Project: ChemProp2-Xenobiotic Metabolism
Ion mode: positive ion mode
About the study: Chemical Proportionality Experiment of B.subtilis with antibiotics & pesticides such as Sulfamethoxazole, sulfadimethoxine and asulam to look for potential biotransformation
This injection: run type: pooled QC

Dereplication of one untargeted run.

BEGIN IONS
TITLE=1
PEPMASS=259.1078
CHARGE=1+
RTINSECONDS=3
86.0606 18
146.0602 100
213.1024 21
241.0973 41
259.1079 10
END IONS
Ion formula C14H15N2O3+; adduct and structure open. (p = 1.00).
Possible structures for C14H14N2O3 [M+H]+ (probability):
- O=C1C(=Cc2ccccc2)NC(=O)C2(O)CCCN12, p=0.14
- O=C1CCCN1C(=O)Cc1c[nH]c2ccc(O)cc12 (in silico), p=0.05
- something else, p=0.81
Assigned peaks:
- m/z 86.0606 C4H8NO+ loss of C10H7NO2
- m/z 146.0602 C9H8NO+ loss of C5H7NO2
- m/z 213.1024 C13H13N2O+ loss of CH2O2
- m/z 241.0973 C14H13N2O2+ loss of H2O
- m/z 259.1079 precursor

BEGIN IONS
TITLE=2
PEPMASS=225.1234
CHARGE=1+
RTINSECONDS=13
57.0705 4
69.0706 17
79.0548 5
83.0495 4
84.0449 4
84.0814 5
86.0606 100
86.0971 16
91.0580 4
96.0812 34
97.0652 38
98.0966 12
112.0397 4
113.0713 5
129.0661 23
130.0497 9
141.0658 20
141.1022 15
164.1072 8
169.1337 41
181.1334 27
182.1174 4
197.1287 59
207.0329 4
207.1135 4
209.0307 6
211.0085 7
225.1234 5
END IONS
Ion formula C11H17N2O3+; adduct and structure open. (p = 1.00).
Assigned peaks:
- m/z 57.0705 C4H9+ loss of C7H8N2O3
- m/z 69.0706 C5H9+ loss of C6H8N2O3
- m/z 79.0548 C6H7+ loss of C5H10N2O3
- m/z 83.0495 C5H7O+ loss of C6H10N2O2
- m/z 84.0449 C4H6NO+ loss of C7H11NO2
- m/z 84.0814 C5H10N+ loss of C6H7NO3
- m/z 86.0606 C4H8NO+ loss of C7H9NO2
- m/z 86.0971 C5H12N+ loss of C6H5NO3
- m/z 96.0812 C6H10N+ loss of C5H7NO3
- m/z 97.0652 C6H9O+ loss of C5H8N2O2
- m/z 98.0966 C6H12N+ loss of C5H5NO3
- m/z 112.0397 C5H6NO2+ loss of C6H11NO
- m/z 113.0713 C5H9N2O+ loss of C6H8O2
- m/z 129.0661 C5H9N2O2+ loss of C6H8O
- m/z 130.0497 C5H8NO3+ loss of C6H9N
- m/z 141.0658 C6H9N2O2+ loss of C5H8O
- m/z 141.1022 C7H13N2O+ loss of C4H4O2
- m/z 164.1072 C10H14NO+ loss of CH3NO2
- m/z 169.1337 C9H17N2O+ loss of C2O2
- m/z 181.1334 C10H17N2O+ loss of CO2
- m/z 182.1174 C10H16NO2+ loss of HNCO
- m/z 197.1287 C10H17N2O2+ loss of CO
- m/z 207.1135 C11H15N2O2+ loss of H2O
- m/z 225.1234 precursor

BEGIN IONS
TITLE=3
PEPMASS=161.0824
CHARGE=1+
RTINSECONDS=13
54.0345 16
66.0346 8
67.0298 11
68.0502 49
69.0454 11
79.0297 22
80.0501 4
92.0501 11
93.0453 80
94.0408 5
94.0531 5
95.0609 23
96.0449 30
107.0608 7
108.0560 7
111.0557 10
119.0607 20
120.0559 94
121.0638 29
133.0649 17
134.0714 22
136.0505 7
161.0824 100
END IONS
Ion formula C8H9N4+; adduct and structure open. (p = 1.00).
Assigned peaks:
- m/z 54.0345 C3H4N+ loss of C5H5N3
- m/z 66.0346 C4H4N+ loss of C4H5N3
- m/z 67.0298 C3H3N2+ loss of C5H6N2
- m/z 68.0502 C4H6N+ loss of C4H3N3
- m/z 69.0454 C3H5N2+ loss of C5H4N2
- m/z 79.0297 C4H3N2+ loss of C4H6N2
- m/z 80.0501 C5H6N+ loss of C3H3N3
- m/z 92.0501 C6H6N+ loss of C2H3N3
- m/z 93.0453 C5H5N2+ loss of C3H4N2
- m/z 94.0408 C4H4N3+ loss of C4H5N
- m/z 95.0609 C5H7N2+ loss of C3H2N2
- m/z 107.0608 C6H7N2+ loss of C2H2N2
- m/z 108.0560 C5H6N3+ loss of C3H3N
- m/z 119.0607 C7H7N2+ loss of CH2N2
- m/z 120.0559 C6H6N3+ loss of C2H3N
- m/z 121.0638 C6H7N3+•
- m/z 134.0714 C7H8N3+ loss of HCN
- m/z 161.0824 precursor

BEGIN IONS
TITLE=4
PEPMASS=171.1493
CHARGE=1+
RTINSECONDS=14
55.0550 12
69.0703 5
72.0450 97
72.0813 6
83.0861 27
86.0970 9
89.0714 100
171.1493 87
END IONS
Ion C9H19N2O+, likely [M+H]+ of C9H18N2O; structure open. (p = 0.94).
Possible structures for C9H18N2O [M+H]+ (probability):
- 3-Cyclohexyl-1,1-dimethylurea, CN(C)C(=O)NC1CCCCC1, p=0.24
- something else, p=0.76
Assigned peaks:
- m/z 55.0550 C4H7+ loss of C5H12N2O
- m/z 69.0703 C5H9+ loss of C4H10N2O
- m/z 72.0450 C3H6NO+ loss of C6H13N
- m/z 72.0813 C4H10N+ loss of C5H9NO
- m/z 83.0861 C6H11+ loss of C3H8N2O
- m/z 86.0970 C5H12N+ loss of C4H7NO
- m/z 89.0714 C3H9N2O+ loss of C6H10
- m/z 171.1493 precursor

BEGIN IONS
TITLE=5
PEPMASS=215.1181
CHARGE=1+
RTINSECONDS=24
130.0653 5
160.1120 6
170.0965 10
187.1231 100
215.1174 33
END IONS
Ion formula C13H15N2O+; adduct and structure open. (p = 0.99).
Assigned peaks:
- m/z 130.0653 C9H8N+ loss of C4H7NO
- m/z 160.1120 C11H14N+ loss of C2HNO
- m/z 170.0965 C12H12N+ loss of CH3NO
- m/z 187.1231 C12H15N2+ loss of CO
- m/z 215.1174 precursor

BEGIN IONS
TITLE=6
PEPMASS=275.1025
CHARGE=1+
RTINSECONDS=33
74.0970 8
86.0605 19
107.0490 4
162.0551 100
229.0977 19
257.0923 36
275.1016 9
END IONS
Ion C14H15N2O4+, likely [M+H]+ of C14H14N2O4; structure open. (p = 0.95).
Possible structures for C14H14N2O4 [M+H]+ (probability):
- 4-[(4-oxo-1H-quinoline-2-carbonyl)amino]butanoic acid, O=C(O)CCCNC(=O)c1cc(=O)c2ccccc2[nH]1, p=0.13
- O=C1NC(=Cc2ccc(O)cc2)C(=O)N2CC(O)CC12 (in silico), p=0.04
- something else, p=0.83
Assigned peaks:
- m/z 86.0605 C4H8NO+ loss of C10H7NO3
- m/z 107.0490 C7H7O+ loss of C7H8N2O3
- m/z 162.0551 C9H8NO2+ loss of C5H7NO2
- m/z 229.0977 C13H13N2O2+ loss of CH2O2
- m/z 257.0923 C14H13N2O3+ loss of H2O
- m/z 275.1016 precursor

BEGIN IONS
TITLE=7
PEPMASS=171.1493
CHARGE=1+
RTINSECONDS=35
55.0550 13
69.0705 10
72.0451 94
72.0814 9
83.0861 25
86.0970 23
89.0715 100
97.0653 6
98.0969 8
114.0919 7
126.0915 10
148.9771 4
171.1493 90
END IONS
Ion C9H19N2O+, likely [M+H]+ of C9H18N2O; structure open. (p = 0.94).
Possible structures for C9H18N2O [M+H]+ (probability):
- 3-Cyclohexyl-1,1-dimethylurea, CN(C)C(=O)NC1CCCCC1, p=0.24
- something else, p=0.76
Assigned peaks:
- m/z 55.0550 C4H7+ loss of C5H12N2O
- m/z 69.0705 C5H9+ loss of C4H10N2O
- m/z 72.0451 C3H6NO+ loss of C6H13N
- m/z 72.0814 C4H10N+ loss of C5H9NO
- m/z 83.0861 C6H11+ loss of C3H8N2O
- m/z 86.0970 C5H12N+ loss of C4H7NO
- m/z 89.0715 C3H9N2O+ loss of C6H10
- m/z 97.0653 C6H9O+ loss of C3H10N2
- m/z 98.0969 C6H12N+ loss of C3H7NO
- m/z 114.0919 C6H12NO+ loss of C3H7N
- m/z 126.0915 C7H12NO+ loss of C2H7N
- m/z 171.1493 precursor

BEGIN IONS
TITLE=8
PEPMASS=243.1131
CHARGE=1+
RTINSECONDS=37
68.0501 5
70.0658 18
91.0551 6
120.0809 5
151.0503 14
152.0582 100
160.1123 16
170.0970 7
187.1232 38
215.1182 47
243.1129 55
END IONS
Ion formula C14H15N2O2+; adduct and structure open. (p = 1.00).
Assigned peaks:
- m/z 68.0501 C4H6N+ loss of C10H9NO2
- m/z 70.0658 C4H8N+ loss of C10H7NO2
- m/z 91.0551 C7H7+ loss of C7H8N2O2
- m/z 120.0809 C8H10N+ loss of C6H5NO2
- m/z 151.0503 C7H7N2O2+ loss of C7H8
- m/z 152.0582 C7H8N2O2+•
- m/z 160.1123 C11H14N+ loss of C3HNO2
- m/z 170.0970 C12H12N+ loss of C2H3NO2
- m/z 187.1232 C12H15N2+ loss of C2O2
- m/z 215.1182 C13H15N2O+ loss of CO
- m/z 243.1129 precursor

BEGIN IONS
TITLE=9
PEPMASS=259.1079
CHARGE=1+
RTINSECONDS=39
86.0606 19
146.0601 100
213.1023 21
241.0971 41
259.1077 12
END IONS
Ion formula C14H15N2O3+; adduct and structure open. (p = 1.00).
Possible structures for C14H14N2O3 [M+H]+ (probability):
- O=C1C(=Cc2ccccc2)NC(=O)C2(O)CCCN12, p=0.14
- O=C1CCCN1C(=O)Cc1c[nH]c2ccc(O)cc12 (in silico), p=0.05
- something else, p=0.81
Assigned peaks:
- m/z 86.0606 C4H8NO+ loss of C10H7NO2
- m/z 146.0601 C9H8NO+ loss of C5H7NO2
- m/z 213.1023 C13H13N2O+ loss of CH2O2
- m/z 241.0971 C14H13N2O2+ loss of H2O
- m/z 259.1077 precursor

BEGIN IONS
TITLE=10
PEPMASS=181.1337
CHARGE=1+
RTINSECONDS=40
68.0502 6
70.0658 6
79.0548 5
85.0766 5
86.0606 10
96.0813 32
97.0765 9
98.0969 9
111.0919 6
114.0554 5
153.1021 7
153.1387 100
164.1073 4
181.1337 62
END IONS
Ion formula C10H17N2O+; adduct and structure open. (p = 1.00).
Assigned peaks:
- m/z 68.0502 C4H6N+ loss of C6H11NO
- m/z 70.0658 C4H8N+ loss of C6H9NO
- m/z 79.0548 C6H7+ loss of C4H10N2O
- m/z 85.0766 C4H9N2+ loss of C6H8O
- m/z 86.0606 C4H8NO+ loss of C6H9N
- m/z 96.0813 C6H10N+ loss of C4H7NO
- m/z 97.0765 C5H9N2+ loss of C5H8O
- m/z 98.0969 C6H12N+ loss of C4H5NO
- m/z 111.0919 C6H11N2+ loss of C4H6O
- m/z 153.1021 C8H13N2O+ loss of C2H4
- m/z 153.1387 C9H17N2+ loss of CO
- m/z 164.1073 C10H14NO+ loss of NH3
- m/z 181.1337 precursor

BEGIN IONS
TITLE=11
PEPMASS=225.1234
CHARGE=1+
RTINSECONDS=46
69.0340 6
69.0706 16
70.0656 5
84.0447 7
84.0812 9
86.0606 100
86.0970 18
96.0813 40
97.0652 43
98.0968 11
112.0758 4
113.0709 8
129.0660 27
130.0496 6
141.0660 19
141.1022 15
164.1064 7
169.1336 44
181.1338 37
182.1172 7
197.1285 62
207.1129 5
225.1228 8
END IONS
Ion formula C11H17N2O3+; adduct and structure open. (p = 1.00).
Assigned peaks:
- m/z 69.0340 C4H5O+ loss of C7H12N2O2
- m/z 69.0706 C5H9+ loss of C6H8N2O3
- m/z 70.0656 C4H8N+ loss of C7H9NO3
- m/z 84.0447 C4H6NO+ loss of C7H11NO2
- m/z 84.0812 C5H10N+ loss of C6H7NO3
- m/z 86.0606 C4H8NO+ loss of C7H9NO2
- m/z 86.0970 C5H12N+ loss of C6H5NO3
- m/z 96.0813 C6H10N+ loss of C5H7NO3
- m/z 97.0652 C6H9O+ loss of C5H8N2O2
- m/z 98.0968 C6H12N+ loss of C5H5NO3
- m/z 112.0758 C6H10NO+ loss of C5H7NO2
- m/z 113.0709 C5H9N2O+ loss of C6H8O2
- m/z 129.0660 C5H9N2O2+ loss of C6H8O
- m/z 130.0496 C5H8NO3+ loss of C6H9N
- m/z 141.0660 C6H9N2O2+ loss of C5H8O
- m/z 141.1022 C7H13N2O+ loss of C4H4O2
- m/z 164.1064 C10H14NO+ loss of CH3NO2
- m/z 169.1336 C9H17N2O+ loss of C2O2
- m/z 181.1338 C10H17N2O+ loss of CO2
- m/z 182.1172 C10H16NO2+ loss of HNCO
- m/z 197.1285 C10H17N2O2+ loss of CO
- m/z 207.1129 C11H15N2O2+ loss of H2O
- m/z 225.1228 precursor

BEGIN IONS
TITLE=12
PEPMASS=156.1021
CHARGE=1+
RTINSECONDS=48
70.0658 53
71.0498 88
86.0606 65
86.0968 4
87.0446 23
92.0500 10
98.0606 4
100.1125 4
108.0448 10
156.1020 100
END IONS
Ion formula C8H14NO2+; adduct and structure open. (p = 1.00).
Assigned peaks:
- m/z 70.0658 C4H8N+ loss of C4H6O2
- m/z 71.0498 C4H7O+ loss of C4H7NO
- m/z 86.0606 C4H8NO+ loss of C4H6O
- m/z 86.0968 C5H12N+ loss of C3H2O2
- m/z 87.0446 C4H7O2+ loss of C4H7N
- m/z 92.0500 C6H6N+ loss of C2H8O2
- m/z 98.0606 C5H8NO+ loss of C3H6O
- m/z 100.1125 C6H14N+ loss of C2O2
- m/z 108.0448 C6H6NO+ loss of C2H8O
- m/z 156.1020 precursor

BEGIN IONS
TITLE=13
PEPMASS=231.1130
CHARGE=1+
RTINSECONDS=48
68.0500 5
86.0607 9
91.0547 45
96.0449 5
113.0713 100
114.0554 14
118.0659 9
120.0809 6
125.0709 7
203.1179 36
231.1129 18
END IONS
Ion C13H15N2O2+, likely [M+H]+ of C13H14N2O2; structure open. (p = 0.71).
Assigned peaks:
- m/z 68.0500 C4H6N+ loss of C9H9NO2
- m/z 86.0607 C4H8NO+ loss of C9H7NO
- m/z 91.0547 C7H7+ loss of C6H8N2O2
- m/z 96.0449 C5H6NO+ loss of C8H9NO
- m/z 113.0713 C5H9N2O+ loss of C8H6O
- m/z 114.0554 C5H8NO2+ loss of C8H7N
- m/z 118.0659 C8H8N+ loss of C5H7NO2
- m/z 120.0809 C8H10N+ loss of C5H5NO2
- m/z 125.0709 C6H9N2O+ loss of C7H6O
- m/z 203.1179 C12H15N2O+ loss of CO
- m/z 231.1129 precursor

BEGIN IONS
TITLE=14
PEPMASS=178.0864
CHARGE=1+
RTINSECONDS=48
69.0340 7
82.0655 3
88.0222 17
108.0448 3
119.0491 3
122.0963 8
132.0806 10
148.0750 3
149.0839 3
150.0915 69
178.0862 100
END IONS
Ion formula C10H12NO2+; adduct and structure open. Another ion of the same compound would help confirm this. (p = 0.93).
Assigned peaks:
- m/z 69.0340 C4H5O+ loss of C6H7NO
- m/z 82.0655 C5H8N+ loss of C5H4O2
- m/z 108.0448 C6H6NO+ loss of C4H6O
- m/z 119.0491 C8H7O+ loss of C2H5NO
- m/z 122.0963 C8H12N+ loss of C2O2
- m/z 132.0806 C9H10N+ loss of CH2O2
- m/z 150.0915 C9H12NO+ loss of CO
- m/z 178.0862 precursor

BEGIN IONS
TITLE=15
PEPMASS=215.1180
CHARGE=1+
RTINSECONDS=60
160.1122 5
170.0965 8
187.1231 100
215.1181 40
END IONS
Ion formula C13H15N2O+; adduct and structure open. (p = 0.99).
Assigned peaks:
- m/z 160.1122 C11H14N+ loss of C2HNO
- m/z 170.0965 C12H12N+ loss of CH3NO
- m/z 187.1231 C12H15N2+ loss of CO
- m/z 215.1181 precursor

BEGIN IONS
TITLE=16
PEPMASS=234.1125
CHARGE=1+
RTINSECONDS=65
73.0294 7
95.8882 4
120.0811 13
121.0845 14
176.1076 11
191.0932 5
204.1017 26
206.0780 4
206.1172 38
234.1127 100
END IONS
Ion formula C13H16NO3+; adduct and structure open. (p = 0.94).
Possible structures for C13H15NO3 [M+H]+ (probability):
- COc1cc2c(cc1C=O)N(C)C(=O)C(C)C2, p=0.19
- COc1cc2c(cc1C=O)N(C)C(=O)CC2C, p=0.04
- something else, p=0.77
Assigned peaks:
- m/z 73.0294 C3H5O2+ loss of C10H11NO
- m/z 120.0811 C8H10N+ loss of C5H6O3
- m/z 176.1076 C11H14NO+ loss of C2H2O2
- m/z 204.1017 C12H14NO2+ loss of CH2O
- m/z 206.1172 C12H16NO2+ loss of CO
- m/z 234.1127 precursor

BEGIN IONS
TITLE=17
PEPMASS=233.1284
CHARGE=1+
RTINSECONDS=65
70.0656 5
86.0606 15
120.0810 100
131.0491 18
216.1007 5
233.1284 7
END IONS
Ion C13H17N2O2+, likely [M+H]+ of C13H16N2O2; structure open. (p = 0.87).
Possible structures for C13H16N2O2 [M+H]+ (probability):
- NC(Cc1ccccc1)C(=O)N1CCCC1=O (in silico), p=0.09
- 3-benzyl-1,6-dimethylpiperazine-2,5-dione, CC1C(=O)NC(Cc2ccccc2)C(=O)N1C, p=0.04
- something else, p=0.87
Assigned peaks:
- m/z 70.0656 C4H8N+ loss of C9H9NO2
- m/z 86.0606 C4H8NO+ loss of C9H9NO
- m/z 120.0810 C8H10N+ loss of C5H7NO2
- m/z 131.0491 C9H7O+ loss of C4H10N2O
- m/z 233.1284 precursor

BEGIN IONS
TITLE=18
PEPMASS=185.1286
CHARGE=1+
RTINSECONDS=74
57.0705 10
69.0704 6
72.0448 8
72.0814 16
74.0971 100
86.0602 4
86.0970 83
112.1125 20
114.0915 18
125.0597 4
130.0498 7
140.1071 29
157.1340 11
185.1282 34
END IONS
Ion formula C9H17N2O2+; adduct and structure open. Class: Carboxylic acids and derivatives. (p = 1.00).
Possible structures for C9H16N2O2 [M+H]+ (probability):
- 3-methyl-6-(2-methylpropyl)piperazine-2,5-dione, CC(C)CC1NC(=O)C(C)NC1=O, p=0.16
- 3-[(2S)-Butan-2-yl]-6-methylpiperazine-2,5-dione, CCC(C)C1NC(=O)C(C)NC1=O, p=0.08
- something else, p=0.76
Assigned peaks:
- m/z 57.0705 C4H9+ loss of C5H8N2O2
- m/z 69.0704 C5H9+ loss of C4H8N2O2
- m/z 72.0448 C3H6NO+ loss of C6H11NO
- m/z 72.0814 C4H10N+ loss of C5H7NO2
- m/z 74.0971 C4H12N+ loss of C5H5NO2
- m/z 86.0602 C4H8NO+ loss of C5H9NO
- m/z 86.0970 C5H12N+ loss of C4H5NO2
- m/z 112.1125 C7H14N+ loss of C2H3NO2
- m/z 114.0915 C6H12NO+ loss of C3H5NO
- m/z 125.0597 C7H9O2+ loss of C2H8N2
- m/z 140.1071 C8H14NO+ loss of CH3NO
- m/z 157.1340 C8H17N2O+ loss of CO
- m/z 185.1282 precursor

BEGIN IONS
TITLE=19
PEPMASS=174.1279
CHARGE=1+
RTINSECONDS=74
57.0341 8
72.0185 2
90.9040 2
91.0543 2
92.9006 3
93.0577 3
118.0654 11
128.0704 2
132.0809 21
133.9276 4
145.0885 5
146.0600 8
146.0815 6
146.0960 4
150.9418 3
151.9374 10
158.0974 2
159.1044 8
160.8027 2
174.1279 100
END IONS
Ion C12H16N+, likely [M+H]+ of C12H15N; structure open. (p = 0.91).
Possible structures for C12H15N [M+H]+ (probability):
- 2,2,4-Trimethyl-1,2-dihydroquinoline, CC1=CC(C)(C)Nc2ccccc21, p=0.29
- something else, p=0.71
Assigned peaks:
- m/z 91.0543 C7H7+ loss of C5H9N
- m/z 93.0577 C6H7N+•
- m/z 118.0654 C8H8N+ loss of C4H8
- m/z 132.0809 C9H10N+ loss of C3H6
- m/z 145.0885 C10H11N+•
- m/z 146.0960 C10H12N+ loss of C2H4
- m/z 158.0974 C11H12N+ loss of CH4
- m/z 159.1044 C11H13N+•
- m/z 174.1279 precursor

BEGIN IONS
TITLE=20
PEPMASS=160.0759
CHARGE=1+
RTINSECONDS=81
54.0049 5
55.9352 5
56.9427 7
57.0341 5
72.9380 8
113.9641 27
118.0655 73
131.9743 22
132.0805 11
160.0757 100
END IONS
Ion C10H10NO+, likely [M+H]+ of C10H9NO; structure open. Class: Indoles and derivatives. (p = 0.95).
Possible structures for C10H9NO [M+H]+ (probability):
- 3-Acetylindole, CC(=O)c1c[nH]c2ccccc12, p=0.15
- Indole-3-acetaldehyde, O=CCc1c[nH]c2ccccc12, p=0.07
- something else, p=0.78
Assigned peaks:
- m/z 57.0341 C3H5O+ loss of C7H5N
- m/z 118.0655 C8H8N+ loss of C2H2O
- m/z 132.0805 C9H10N+ loss of CO
- m/z 160.0757 precursor
